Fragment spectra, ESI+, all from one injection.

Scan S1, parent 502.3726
89.0594 [2],
121.0630 [2],
133.0863 [6],
165.0908 [4] "C10H13O2+",
177.1149 [3],
247.2038 [6] "C17H27O+",
291.2340 [6],
359.2047 [21] "C18H31O7+",
485.3471 [48] "C27H49O7+",
502.3748 [100] "precursor"
Assignment: Likely formula C27H48O7 ([M+NH4]+, ion C27H52NO7+). (p = 0.90). Retention 84 s.
Ranked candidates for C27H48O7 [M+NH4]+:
13% CCCCCCC(C)(C)c1ccc(OCCOCCOCCOCCOCCOCCO)cc1
12% CCCCCCCCCc1ccc(OCCOCCOCCOCCOCCOCCO)cc1
75% not listed

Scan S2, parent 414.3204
88.1121 [20],
102.1272 [8],
121.0651 [10] "C8H9O+",
133.0842 [4],
165.0904 [12] "C10H13O2+",
271.1538 [78] "C14H23O5+",
301.1439 [7],
397.2963 [100] "C23H41O5+",
414.3216 [86] "precursor"
Assignment: The ion is C23H44NO5+. (p = 0.99). Retention 92 s.

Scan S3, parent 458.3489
121.0633 [5],
133.0849 [5],
165.0901 [6] "C10H13O2+",
247.2070 [4] "C17H27O+",
291.2312 [7],
315.1797 [31] "C16H27O6+",
441.2057 [3],
441.3214 [75] "C25H45O6+",
458.3473 [100] "precursor"
Assignment: Likely formula C25H44O6 ([M+NH4]+, ion C25H48NO6+). (p = 0.98). Retention 97 s.
Ranked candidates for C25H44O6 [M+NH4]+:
50% CCCCCCC(C)(C)c1ccc(OCCOCCOCCOCCOCCO)cc1
6% CCCCCCCCCc1ccc(OCCOCCOCCOCCOCCO)cc1
4% CCC(C)CCC(CC)c1ccc(OCCOCCOCCOCCOCCO)cc1
4% CCCCCC(C)(CC)c1ccc(OCCOCCOCCOCCOCCO)cc1
36% not listed

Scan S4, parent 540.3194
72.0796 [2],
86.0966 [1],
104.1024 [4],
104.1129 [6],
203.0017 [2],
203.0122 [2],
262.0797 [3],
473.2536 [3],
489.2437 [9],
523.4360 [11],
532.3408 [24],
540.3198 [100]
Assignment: No annotation. Retention 117 s.

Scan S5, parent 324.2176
88.1096 [2],
101.0602 [2] "C5H9O2+",
113.0652 [2],
149.0235 [35] "C8H5O3+",
205.0863 [14],
223.1153 [3],
240.1376 [3] "C16H18NO+",
264.9570 [3],
279.0911 [4],
279.1573 [29] "C16H23O4+",
289.1468 [2],
289.1679 [3],
289.1825 [2],
289.2065 [4],
289.2576 [2],
306.1802 [2],
307.2503 [5],
324.2179 [100] "precursor"
Assignment: The ion is C18H30NO4+. (p = 0.91). Retention 145 s.

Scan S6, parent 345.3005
57.0717 [4],
71.0866 [4] "C5H11+",
95.0861 [4] "C7H11+",
253.2525 [23] "C17H33O+",
271.2640 [6] "C17H35O2+",
327.2898 [100] "C20H39O3+",
345.3011 [33] "precursor"
Assignment: The ion is C20H41O4+. Class: Glycerolipids. (p = 1.00). Retention 189 s.

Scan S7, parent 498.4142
137.0965 [5] "C9H13O+",
165.0911 [69] "C10H13O2+",
193.0848 [20] "C11H13O3+",
211.0968 [35] "C11H15O4+",
372.9722 [4],
463.3788 [100] "C29H51O4+",
498.4179 [57] "precursor"
Assignment: Likely formula C29H52O5 ([M+NH4]+, ion C29H56NO5+). (p = 0.98). Retention 330 s.

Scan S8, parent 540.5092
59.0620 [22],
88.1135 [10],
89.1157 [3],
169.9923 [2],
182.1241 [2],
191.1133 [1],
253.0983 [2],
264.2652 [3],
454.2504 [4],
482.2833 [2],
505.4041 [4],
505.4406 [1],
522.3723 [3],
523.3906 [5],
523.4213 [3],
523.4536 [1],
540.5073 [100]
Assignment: Not annotated. Retention 332 s.

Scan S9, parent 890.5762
327.2899 [6] "C20H39O3+",
613.5190 [100] "C40H69O4+",
873.5505 [21] "C46H82O13P+",
890.5773 [18] "precursor"
Assignment: Likely formula C46H81O13P ([M+NH4]+, ion C46H85NO13P+). Class: Glycerophospholipids. (p = 0.99). Retention 333 s.

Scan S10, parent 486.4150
57.0720 [6],
71.0867 [8],
85.1017 [7] "C6H13+",
101.0237 [5] "C4H5O3+",
155.1798 [4] "C11H23+",
169.1957 [5] "C12H25+",
183.2120 [4],
199.0970 [15] "C10H15O4+",
253.2896 [39] "C18H37+",
353.3066 [39] "C22H41O3+",
469.3901 [96] "C28H53O5+",
486.4170 [100] "precursor"
Assignment: Likely formula C28H52O5 ([M+NH4]+, ion C28H56NO5+). (p = 0.97). Retention 346 s.

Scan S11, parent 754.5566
74.0975 [2],
556.4764 [2],
556.5014 [6],
556.5231 [5],
565.5243 [36],
680.4863 [12] "C35H71NO9P+",
681.4798 [2],
696.4651 [9],
737.5063 [7],
739.5712 [9],
739.5908 [1],
754.5614 [100] "precursor"
Assignment: The ion is best explained as C39H81NO10P+. Retention 368 s.

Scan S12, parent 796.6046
607.5677 [100] "C39H75O4+",
779.5732 [6],
796.6145 [30] "precursor"
Assignment: phosphatidylglycerol (or its isomer BMP); PG 36:0; C42H83O10P; [M+NH4]+. Retention 418 s.

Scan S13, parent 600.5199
183.1758 [4],
295.2282 [3] "C18H31O3+",
309.2441 [10],
309.2713 [7],
355.2747 [6],
355.2960 [6],
383.3176 [69] "C23H43O4+",
411.3395 [15],
439.3789 [44] "C27H51O4+",
467.4019 [8],
583.4991 [12],
600.5204 [100] "precursor"
Assignment: triacylglycerol; TG 32:0; C35H66O6; [M+NH4]+. Sum composition; the individual chains are not resolved. Retention 466 s.

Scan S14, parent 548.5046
107.0495 [12] "C7H7O+",
149.0592 [29] "C9H9O2+",
167.0697 [17] "C9H11O3+",
419.3520 [76] "C27H47O3+",
475.4137 [98] "C31H55O3+",
531.4753 [16] "C35H63O3+",
548.5045 [100] "precursor"
Assignment: The ion is C35H66NO3+. Class: Fatty Acyls. (p = 1.00). Retention 491 s.

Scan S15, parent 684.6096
383.3162 [10] "C23H43O4+",
411.3480 [13] "C25H47O4+",
439.3779 [21] "C27H51O4+",
467.4101 [39] "C29H55O4+",
495.4429 [6] "C31H59O4+",
523.4717 [15] "C33H63O4+",
551.4974 [4],
580.5383 [2],
684.6171 [100] "precursor"
Assignment: Likely formula C41H78O6 ([M+NH4]+, ion C41H82NO6+). Class: Glycerolipids. (p = 1.00). Retention 549 s.

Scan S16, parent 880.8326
579.5367 [40] "C37H71O4+",
593.5528 [51] "C38H73O4+",
607.5660 [10] "C39H75O4+",
880.8376 [100] "precursor"
Assignment: Likely formula C55H106O6 ([M+NH4]+, ion C55H110NO6+). Class: Glycerolipids. (p = 1.00). Retention 659 s.

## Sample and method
Organism: Homo sapiens
This injection: run type: standard; material: lipid standards; method: reversed-phase LC-MS positive mode QTOF
Title: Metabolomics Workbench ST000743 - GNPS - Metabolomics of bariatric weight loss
